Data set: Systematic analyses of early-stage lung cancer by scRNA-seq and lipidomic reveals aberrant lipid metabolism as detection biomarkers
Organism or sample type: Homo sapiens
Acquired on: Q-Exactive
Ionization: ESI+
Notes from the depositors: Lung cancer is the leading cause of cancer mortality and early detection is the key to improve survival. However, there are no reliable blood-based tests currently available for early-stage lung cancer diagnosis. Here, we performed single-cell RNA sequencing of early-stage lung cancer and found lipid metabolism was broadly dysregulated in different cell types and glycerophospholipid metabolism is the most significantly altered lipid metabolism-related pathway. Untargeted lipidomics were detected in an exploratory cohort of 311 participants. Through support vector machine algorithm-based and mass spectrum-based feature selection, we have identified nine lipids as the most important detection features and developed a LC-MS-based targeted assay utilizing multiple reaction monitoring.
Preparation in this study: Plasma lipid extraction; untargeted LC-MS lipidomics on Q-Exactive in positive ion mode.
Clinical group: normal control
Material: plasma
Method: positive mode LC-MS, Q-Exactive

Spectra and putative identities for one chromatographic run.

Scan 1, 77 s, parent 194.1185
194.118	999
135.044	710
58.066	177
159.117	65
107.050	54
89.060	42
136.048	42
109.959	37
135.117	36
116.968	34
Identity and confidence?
The ion is C11H16NO2+. Estimated probability 1.00.
Peaks: m/z 58.066 C3H8N+; m/z 107.050 C7H7O+ (C4H9NO lost); m/z 135.044 C8H7O2+ (C3H9N lost); m/z 135.117 C10H15+ (CHNO2 lost); m/z 194.118 C11H16NO2+ precursor
Ranked candidates for C11H16NO2 [M]+: 0.30 (4-carboxyphenyl)methyl-trimethylazanium, C[N+](C)(C)Cc1ccc(C(=O)O)cc1; 0.70 other

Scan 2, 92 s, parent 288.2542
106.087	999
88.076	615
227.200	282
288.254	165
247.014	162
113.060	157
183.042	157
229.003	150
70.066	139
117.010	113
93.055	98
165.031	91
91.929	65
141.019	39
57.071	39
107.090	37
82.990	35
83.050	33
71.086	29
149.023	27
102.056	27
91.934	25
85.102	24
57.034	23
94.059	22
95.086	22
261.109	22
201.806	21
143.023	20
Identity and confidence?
[M+H]+ of C16H33NO3. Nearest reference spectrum Lauryl diethanolamide, CCCCCCCCCCCC(=O)N(CCO)CCO; the fit is partial, so an isomer is as likely. The spectrum does not place double bonds or branches. (Lipids and lipid-like molecules > Fatty Acyls).
Peaks: m/z 57.071 C4H9+; m/z 70.066 C4H8N+; m/z 71.086 C5H11+; m/z 85.102 C6H13+; m/z 88.076 C4H10NO+; m/z 95.086 C7H11+; m/z 106.087 C4H12NO2+; m/z 227.200 C14H27O2+ (C2H7NO lost); m/z 288.254 C16H34NO3+ precursor

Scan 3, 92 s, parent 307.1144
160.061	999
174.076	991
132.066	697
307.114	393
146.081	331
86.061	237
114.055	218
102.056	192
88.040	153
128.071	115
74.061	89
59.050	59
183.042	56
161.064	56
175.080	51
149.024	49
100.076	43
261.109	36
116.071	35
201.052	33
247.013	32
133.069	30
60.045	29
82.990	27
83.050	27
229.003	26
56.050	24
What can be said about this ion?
Ion C11H19N2O8+, likely [M+H]+ of C11H18N2O8; structure open. Likely class: Carboxylic acids and derivatives. Estimated probability 0.94.
Peaks: m/z 59.050 C3H7O+; m/z 74.061 C3H8NO+; m/z 86.061 C4H8NO+; m/z 88.040 C3H6NO2+; m/z 100.076 C5H10NO+; m/z 102.056 C4H8NO2+; m/z 114.055 C5H8NO2+; m/z 128.071 C6H10NO2+; m/z 132.066 C5H10NO3+; m/z 146.081 C6H12NO3+; m/z 149.024 C8H5O3+; m/z 160.061 C6H10NO4+; m/z 174.076 C7H12NO4+; m/z 307.114 C11H19N2O8+ precursor
Ranked candidates for C11H18N2O8 [M+H]+: 0.35 CC(C(=O)O)N(CCN(CC(=O)O)CC(=O)O)CC(=O)O; 0.09 CC(CN(CC(=O)O)CC(=O)O)N(CC(=O)O)CC(=O)O; 0.05 O=C(O)CN(CCCN(CC(=O)O)CC(=O)O)CC(=O)O; 0.51 other

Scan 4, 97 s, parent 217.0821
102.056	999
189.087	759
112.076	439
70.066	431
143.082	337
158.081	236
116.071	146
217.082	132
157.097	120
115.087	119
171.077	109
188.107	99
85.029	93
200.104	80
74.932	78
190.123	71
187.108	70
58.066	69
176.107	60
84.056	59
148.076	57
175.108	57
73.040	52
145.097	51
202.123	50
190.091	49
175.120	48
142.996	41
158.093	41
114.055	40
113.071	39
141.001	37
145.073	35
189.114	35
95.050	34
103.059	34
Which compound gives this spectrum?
Ion C8H13N2O5+, likely [M+H]+ of C8H12N2O5; structure open. Likely class: Carboxylic acids and derivatives. Estimated probability 0.79.
Peaks: m/z 58.066 C3H8N+; m/z 70.066 C4H8N+; m/z 73.040 C2H5N2O+; m/z 85.029 C4H5O2+; m/z 102.056 C4H8NO2+; m/z 112.076 C6H10NO+; m/z 114.055 C5H8NO2+; m/z 115.087 C5H11N2O+; m/z 116.071 C5H10NO2+; m/z 143.082 C6H11N2O2+ (C2H2O3 lost); m/z 145.097 C6H13N2O2+ (C2O3 lost); m/z 158.081 C7H12NO3+ (CHNO2 lost); m/z 171.077 C7H11N2O3+ (CH2O2 lost); m/z 189.087 C7H13N2O4+ (CO lost); m/z 217.082 C8H13N2O5+ precursor
Ranked candidates: 0.06 Ethylenediaminetriacetic acid, O=C(O)CNCCN(CC(=O)O)CC(=O)O as [M+H-H2O]+; 0.04 2-[4-(carboxymethyl)-3-oxopiperazin-1-yl]acetic acid, O=C(O)CN1CCN(CC(=O)O)C(=O)C1 as [M+H]+; 0.90 other

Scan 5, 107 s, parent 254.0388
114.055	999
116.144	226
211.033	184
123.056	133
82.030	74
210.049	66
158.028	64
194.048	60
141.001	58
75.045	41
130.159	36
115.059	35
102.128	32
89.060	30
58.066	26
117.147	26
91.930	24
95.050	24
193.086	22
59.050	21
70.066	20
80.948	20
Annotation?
Level 4: C8H10F2NO4P | [M+H]+.
Peaks: m/z 211.033 C7H10F2O3P+ (HNCO lost)

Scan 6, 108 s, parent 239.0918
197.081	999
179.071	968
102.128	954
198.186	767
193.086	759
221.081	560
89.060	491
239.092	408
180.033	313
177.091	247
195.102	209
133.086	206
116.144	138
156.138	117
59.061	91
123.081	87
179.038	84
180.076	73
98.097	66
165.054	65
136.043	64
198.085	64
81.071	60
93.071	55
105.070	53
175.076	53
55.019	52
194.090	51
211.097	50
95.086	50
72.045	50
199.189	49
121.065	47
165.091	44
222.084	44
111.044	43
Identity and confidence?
Ion C12H15O5+, likely [M+H]+ of C12H14O5; structure open. Estimated probability 0.92.
Peaks: m/z 55.019 C3H3O+; m/z 81.071 C6H9+; m/z 89.060 C4H9O2+; m/z 93.071 C7H9+; m/z 95.086 C7H11+; m/z 105.070 C8H9+; m/z 111.044 C6H7O2+; m/z 121.065 C8H9O+; m/z 123.081 C8H11O+; m/z 165.054 C9H9O3+ (C3H6O2 lost); m/z 165.091 C10H13O2+ (C2H2O3 lost); m/z 175.076 C11H11O2+ (CH2O2 + H2O lost); m/z 177.091 C11H13O2+ (CH2O3 lost); m/z 179.071 C10H11O3+ (C2H4O2 lost); m/z 193.086 C11H13O3+ (CH2O2 lost); m/z 195.102 C11H15O3+ (CO2 lost); m/z 197.081 C10H13O4+ (C2H2O lost); m/z 211.097 C11H15O4+ (CO lost); m/z 221.081 C12H13O4+ (H2O lost); m/z 239.092 C12H15O5+ precursor

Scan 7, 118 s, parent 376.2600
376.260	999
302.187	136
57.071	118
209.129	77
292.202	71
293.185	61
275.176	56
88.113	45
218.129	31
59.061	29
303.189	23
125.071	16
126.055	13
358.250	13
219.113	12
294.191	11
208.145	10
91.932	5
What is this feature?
The ion is C21H34N3O3+. Likely class: Benzene and substituted derivatives. Estimated probability 0.97.
Peaks: m/z 57.071 C4H9+; m/z 59.061 C2H7N2+; m/z 88.113 C5H14N+; m/z 125.071 C6H9N2O+; m/z 126.055 C6H8NO2+; m/z 208.145 C11H18N3O+; m/z 209.129 C11H17N2O2+; m/z 218.129 C12H16N3O+; m/z 219.113 C12H15N2O2+; m/z 275.176 C16H23N2O2+; m/z 292.202 C16H26N3O2+ (C5H8O lost); m/z 302.187 C17H24N3O2+ (C4H10O lost); m/z 358.250 C21H32N3O2+ (H2O lost); m/z 376.260 C21H34N3O3+ precursor

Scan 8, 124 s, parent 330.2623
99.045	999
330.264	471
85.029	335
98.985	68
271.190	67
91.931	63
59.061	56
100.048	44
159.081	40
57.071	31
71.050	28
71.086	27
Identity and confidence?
The ion is C18H36NO4+. Likely class: Fatty Acyls. Estimated probability 1.00.
Peaks: m/z 85.029 C4H5O2+; m/z 99.045 C5H7O2+; m/z 159.081 C11H11O+; m/z 271.190 C15H27O4+ (C3H9N lost); m/z 330.264 C18H36NO4+ precursor

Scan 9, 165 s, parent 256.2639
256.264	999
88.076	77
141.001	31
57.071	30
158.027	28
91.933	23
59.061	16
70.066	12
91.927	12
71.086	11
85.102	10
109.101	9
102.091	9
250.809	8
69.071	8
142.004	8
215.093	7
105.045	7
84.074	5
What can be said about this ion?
Ion C16H34NO+, likely [M+H]+ of C16H33NO; structure open. Estimated probability 0.91.
Peaks: m/z 57.071 C4H9+; m/z 69.071 C5H9+; m/z 70.066 C4H8N+; m/z 71.086 C5H11+; m/z 85.102 C6H13+; m/z 88.076 C4H10NO+; m/z 102.091 C5H12NO+; m/z 109.101 C8H13+; m/z 256.264 C16H34NO+ precursor
Ranked candidates for C16H33NO [M+H]+: 0.10 4-Dodecylmorpholine, CCCCCCCCCCCCN1CCOCC1; 0.10 Palmitamide, CCCCCCCCCCCCCCCC(N)=O; 0.80 other

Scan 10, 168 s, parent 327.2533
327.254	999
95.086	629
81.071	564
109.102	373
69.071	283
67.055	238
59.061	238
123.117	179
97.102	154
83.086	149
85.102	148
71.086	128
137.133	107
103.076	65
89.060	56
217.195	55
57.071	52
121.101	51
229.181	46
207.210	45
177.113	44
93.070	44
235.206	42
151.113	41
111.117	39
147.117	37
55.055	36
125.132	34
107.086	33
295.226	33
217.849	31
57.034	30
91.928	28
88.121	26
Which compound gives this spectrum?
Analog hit: MG 16:1 | [M+H-H2O]+ | delta +15.9949 | +O. That gives C19H35O4+. The link is tentative.
Peaks: m/z 55.055 C4H7+; m/z 57.034 C3H5O+; m/z 57.071 C4H9+; m/z 67.055 C5H7+; m/z 69.071 C5H9+; m/z 71.086 C5H11+; m/z 81.071 C6H9+; m/z 83.086 C6H11+; m/z 85.102 C6H13+; m/z 93.070 C7H9+; m/z 95.086 C7H11+; m/z 97.102 C7H13+; m/z 103.076 C5H11O2+; m/z 107.086 C8H11+; m/z 109.102 C8H13+; m/z 111.117 C8H15+; m/z 121.101 C9H13+; m/z 123.117 C9H15+; m/z 125.132 C9H17+; m/z 137.133 C10H17+; m/z 151.113 C10H15O+; m/z 235.206 C16H27O+ (C3H8O3 lost); m/z 327.254 C19H35O4+ precursor

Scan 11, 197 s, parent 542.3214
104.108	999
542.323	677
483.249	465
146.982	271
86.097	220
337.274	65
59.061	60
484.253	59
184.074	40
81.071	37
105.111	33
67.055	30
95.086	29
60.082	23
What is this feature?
Ion C26H50NNaO7P+, likely [M+Na]+ of C26H50NO7P; structure open. Likely class: Glycerophospholipids. Estimated probability 0.98.
Peaks: m/z 86.097 C5H12N+; m/z 104.108 C5H14NO+; m/z 146.982 C2H5NaO4P+; m/z 483.249 C23H41NaO7P+ (C3H9N lost); m/z 542.323 C26H50NNaO7P+ precursor

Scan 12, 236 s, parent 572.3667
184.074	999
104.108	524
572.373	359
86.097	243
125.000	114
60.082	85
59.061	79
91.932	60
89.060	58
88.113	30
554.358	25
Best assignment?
Lipid LPC 22:4 (C30H54NO7P, [M+H]+); chains and positions are not fixed. Estimated probability 0.96.
Peaks: m/z 60.082 C3H10N+; m/z 86.097 C5H12N+; m/z 104.108 C5H14NO+; m/z 125.000 C2H6O4P+; m/z 572.373 C30H55NO7P+ precursor

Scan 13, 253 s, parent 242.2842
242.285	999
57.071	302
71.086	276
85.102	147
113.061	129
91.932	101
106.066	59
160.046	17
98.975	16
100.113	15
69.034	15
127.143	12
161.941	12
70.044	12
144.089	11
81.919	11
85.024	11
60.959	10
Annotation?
The ion is C16H36N+. Likely class: Organonitrogen compounds. Estimated probability 1.00.
Peaks: m/z 57.071 C4H9+; m/z 71.086 C5H11+; m/z 85.102 C6H13+; m/z 100.113 C6H14N+; m/z 242.285 C16H36N+ precursor

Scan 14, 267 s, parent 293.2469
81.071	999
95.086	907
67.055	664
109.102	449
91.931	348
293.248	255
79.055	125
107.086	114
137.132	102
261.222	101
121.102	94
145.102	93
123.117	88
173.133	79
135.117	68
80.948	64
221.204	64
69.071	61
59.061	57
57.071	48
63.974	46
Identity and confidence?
The ion is C19H33O2+. Likely class: Fatty Acyls. Estimated probability 1.00.
Peaks: m/z 57.071 C4H9+; m/z 67.055 C5H7+; m/z 69.071 C5H9+; m/z 79.055 C6H7+; m/z 81.071 C6H9+; m/z 95.086 C7H11+; m/z 107.086 C8H11+; m/z 109.102 C8H13+; m/z 121.102 C9H13+; m/z 123.117 C9H15+; m/z 135.117 C10H15+; m/z 145.102 C11H13+; m/z 261.222 C18H29O+ (CH4O lost); m/z 293.248 C19H33O2+ precursor

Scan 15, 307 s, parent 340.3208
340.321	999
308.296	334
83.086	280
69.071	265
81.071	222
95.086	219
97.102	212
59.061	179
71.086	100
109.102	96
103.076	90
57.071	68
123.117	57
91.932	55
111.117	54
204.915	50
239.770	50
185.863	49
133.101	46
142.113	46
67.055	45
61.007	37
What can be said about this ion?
The ion is C21H42NO2+. Estimated probability 1.00.
Peaks: m/z 57.071 C4H9+; m/z 67.055 C5H7+; m/z 69.071 C5H9+; m/z 71.086 C5H11+; m/z 81.071 C6H9+; m/z 83.086 C6H11+; m/z 95.086 C7H11+; m/z 97.102 C7H13+; m/z 103.076 C5H11O2+; m/z 109.102 C8H13+; m/z 111.117 C8H15+; m/z 123.117 C9H15+; m/z 133.101 C10H13+; m/z 308.296 C20H38NO+ (CH4O lost); m/z 340.321 C21H42NO2+ precursor

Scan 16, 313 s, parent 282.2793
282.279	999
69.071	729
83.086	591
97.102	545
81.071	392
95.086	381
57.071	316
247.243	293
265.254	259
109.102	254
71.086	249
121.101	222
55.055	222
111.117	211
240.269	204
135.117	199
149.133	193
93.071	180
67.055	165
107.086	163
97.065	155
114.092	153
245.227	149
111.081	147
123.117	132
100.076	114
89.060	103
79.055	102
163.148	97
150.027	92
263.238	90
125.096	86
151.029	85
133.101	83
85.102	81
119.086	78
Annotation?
The ion is C18H36NO+. Estimated probability 1.00.
Peaks: m/z 55.055 C4H7+; m/z 57.071 C4H9+; m/z 67.055 C5H7+; m/z 69.071 C5H9+; m/z 71.086 C5H11+; m/z 79.055 C6H7+; m/z 81.071 C6H9+; m/z 83.086 C6H11+; m/z 85.102 C6H13+; m/z 93.071 C7H9+; m/z 95.086 C7H11+; m/z 97.065 C6H9O+; m/z 97.102 C7H13+; m/z 100.076 C5H10NO+; m/z 107.086 C8H11+; m/z 109.102 C8H13+; m/z 111.081 C7H11O+; m/z 111.117 C8H15+; m/z 114.092 C6H12NO+; m/z 119.086 C9H11+; m/z 121.101 C9H13+; m/z 123.117 C9H15+; m/z 125.096 C8H13O+; m/z 133.101 C10H13+; m/z 135.117 C10H15+; m/z 149.133 C11H17+; m/z 240.269 C16H34N+ (C2H2O lost); m/z 247.243 C18H31+ (H2O + NH3 lost); m/z 265.254 C18H33O+ (NH3 lost); m/z 282.279 C18H36NO+ precursor

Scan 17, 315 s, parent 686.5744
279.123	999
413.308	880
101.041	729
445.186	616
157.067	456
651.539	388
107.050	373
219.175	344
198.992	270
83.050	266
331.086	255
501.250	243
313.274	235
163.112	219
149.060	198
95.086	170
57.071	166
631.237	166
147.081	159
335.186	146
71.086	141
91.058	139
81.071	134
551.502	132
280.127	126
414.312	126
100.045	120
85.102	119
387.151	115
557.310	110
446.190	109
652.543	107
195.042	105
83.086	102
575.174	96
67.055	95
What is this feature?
Formula only (level 4): ion C43H76NO5+; adduct uncertain.
Peaks: m/z 57.071 C4H9+; m/z 67.055 C5H7+; m/z 71.086 C5H11+; m/z 81.071 C6H9+; m/z 83.050 C5H7O+; m/z 83.086 C6H11+; m/z 85.102 C6H13+; m/z 95.086 C7H11+; m/z 107.050 C7H7O+; m/z 147.081 C10H11O+; m/z 149.060 C9H9O2+; m/z 163.112 C11H15O+; m/z 219.175 C15H23O+; m/z 279.123 C15H19O5+; m/z 313.274 C19H37O3+; m/z 335.186 C19H27O5+; m/z 413.308 C27H41O3+; m/z 651.539 C43H71O4+ (H2O + NH3 lost)

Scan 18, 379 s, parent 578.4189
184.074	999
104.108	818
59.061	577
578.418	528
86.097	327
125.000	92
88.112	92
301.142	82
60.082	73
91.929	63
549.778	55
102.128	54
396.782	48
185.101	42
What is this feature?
LPC 22:1, C30H60NO7P, [M+H]+; lysophosphatidylcholine by its class-specific fragments. Double-bond position and branching are not determined.
Peaks: m/z 60.082 C3H10N+; m/z 86.097 C5H12N+; m/z 88.112 C5H14N+; m/z 102.128 C6H16N+; m/z 104.108 C5H14NO+; m/z 125.000 C2H6O4P+; m/z 301.142 C11H26O7P+; m/z 578.418 C30H61NO7P+ precursor
